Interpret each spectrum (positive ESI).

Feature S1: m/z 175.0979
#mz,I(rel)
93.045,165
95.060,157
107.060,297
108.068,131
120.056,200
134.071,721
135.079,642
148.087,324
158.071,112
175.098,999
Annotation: Composition C9H11N4+; not identified further. RT = 10.8 min CE 35.

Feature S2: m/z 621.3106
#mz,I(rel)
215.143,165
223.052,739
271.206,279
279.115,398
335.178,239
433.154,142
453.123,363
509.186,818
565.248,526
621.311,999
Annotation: C33H51O7P2+; most likely C33H50O7P2 as [M+H]+. No structure assigned. Class: Benzene and substituted derivatives. RT = 10.8 min CE 35.
Candidates for C33H50O7P2 [M+H]+, with the chance of each: CC(C)(C)c1ccc(OP2OCC3(CO2)COP(=O)(Oc2ccc(C(C)(C)C)cc2C(C)(C)C)OC3)c(C(C)(C)C)c1 (30%); CC(C)(C)c1ccc(OP2(=O)OCC3(CO2)COP(=O)(c2ccc(C(C)(C)C)cc2C(C)(C)C)OC3)c(C(C)(C)C)c1 (in silico) (4%); not listed (66%)

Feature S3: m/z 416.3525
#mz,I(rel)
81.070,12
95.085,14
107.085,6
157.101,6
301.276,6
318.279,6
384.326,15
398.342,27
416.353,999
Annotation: Composition C27H46NO2+; not identified further. RT = 10.9 min CE 35.
Candidates for C27H45NO2 [M+H]+, with the chance of each: Hupehenine, CC1CCC2C(C)C3CCC4C(CC5C4CC(O)C4CC(O)CCC45C)C3CN2C1 (12%); CC1=C2CC3C(CCC4CC(C)CCC43C)C2CCCC2C(CC(C)CN2O)OC1 (7%); CC1CCC2C(C)C3CCC4C(CC5C4CCC4CC(O)CCC45C)C3C[N+]2([O-])C1 (in silico) (7%); CC(C)CCCC(C)C1CCC2C3CC(=NO)C4=CC(O)CCC4(C)C3CCC12C (6%); COC1CCC2(C)C(CCC3C4CCCC5NCC(C)CC5OCC(C)=C4CC32)C1 (4%); not listed (64%)

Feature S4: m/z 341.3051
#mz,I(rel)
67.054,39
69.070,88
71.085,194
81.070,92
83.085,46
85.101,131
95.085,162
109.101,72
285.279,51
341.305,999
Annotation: Composition C21H41O3+; not identified further. Class: Glycerolipids. Possibly formed in the source. RT = 10.9 min CE 35.

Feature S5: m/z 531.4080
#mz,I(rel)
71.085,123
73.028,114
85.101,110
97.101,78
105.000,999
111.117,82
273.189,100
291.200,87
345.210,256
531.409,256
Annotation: C30H59O5S+; most likely C30H58O5S as [M+H]+. No structure assigned. RT = 11.0 min CE 35.
Candidates for C30H58O5S [M+H]+, with the chance of each: Didodecyl 3,3'-sulphinylbispropionate, CCCCCCCCCCCCOC(=O)CC[S+]([O-])CCC(=O)OCCCCCCCCCCCC (44%); CCCCCCCCCCCCOC(=O)CCSCCC(=O)OCCCCCCC(O)CCCCC (4%); CCCCCCCCCCCCOC(=O)CCSCC(O)C(=O)OCCCCCCCCCCCC (3%); CCCCCCCCCCCCOC(=O)CCSCCC(=O)OCCCCCCCCCCCCO (in silico) (3%); not listed (46%)

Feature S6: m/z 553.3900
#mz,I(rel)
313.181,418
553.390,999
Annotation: C30H58NaO5S+; most likely C30H58O5S as [M+Na]+. No structure assigned. Class: Carboxylic acids and derivatives. Another ion of the same compound would help confirm this. RT = 11.0 min CE 35.

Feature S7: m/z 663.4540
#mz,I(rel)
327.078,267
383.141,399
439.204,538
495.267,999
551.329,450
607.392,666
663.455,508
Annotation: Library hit: Tris(2,4-di-tert-butylphenyl)phosphate; C42H63O4P; [M+H]+; CC(C)(C)c1ccc(OP(=O)(Oc2ccc(C(C)(C)C)cc2C(C)(C)C)Oc2ccc(C(C)(C)C)cc2C(C)(C)C)c(C(C)(C)C)c1. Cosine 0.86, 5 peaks. RT = 11.0 min CE 35.

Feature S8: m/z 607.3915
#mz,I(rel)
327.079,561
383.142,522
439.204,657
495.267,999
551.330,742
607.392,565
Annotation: C38H56O4P+; most likely C38H55O4P as [M+H]+. No structure assigned. Class: Organic phosphoric acids and derivatives. RT = 11.0 min CE 35.
Candidates for C38H55O4P [M+H]+, with the chance of each: CC(C)(C)c1ccc(OP(=O)(Oc2ccc(C(C)(C)C)cc2C(C)(C)C)Oc2ccc(C(C)(C)C)cc2C(C)(C)C)cc1 (in silico) (15%); (2-tert-butylphenyl) bis(2,4-ditert-butylphenyl) phosphate, CC(C)(C)c1ccc(OP(=O)(Oc2ccccc2C(C)(C)C)Oc2ccc(C(C)(C)C)cc2C(C)(C)C)c(C(C)(C)C)c1 (14%); not listed (71%)

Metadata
Species: Homo sapiens
Mass spectrometer: Thermo Orbitrap Fusion Lumos Tribrid
Study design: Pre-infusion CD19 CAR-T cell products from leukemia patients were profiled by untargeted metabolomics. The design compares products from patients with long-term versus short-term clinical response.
Run details: method: reversed-phase positive mode; material: pre-infusion CD19 CAR-T cells; clinical group: leukemia; outcome: Long term responders; sample source: CAR-T cells
Dataset: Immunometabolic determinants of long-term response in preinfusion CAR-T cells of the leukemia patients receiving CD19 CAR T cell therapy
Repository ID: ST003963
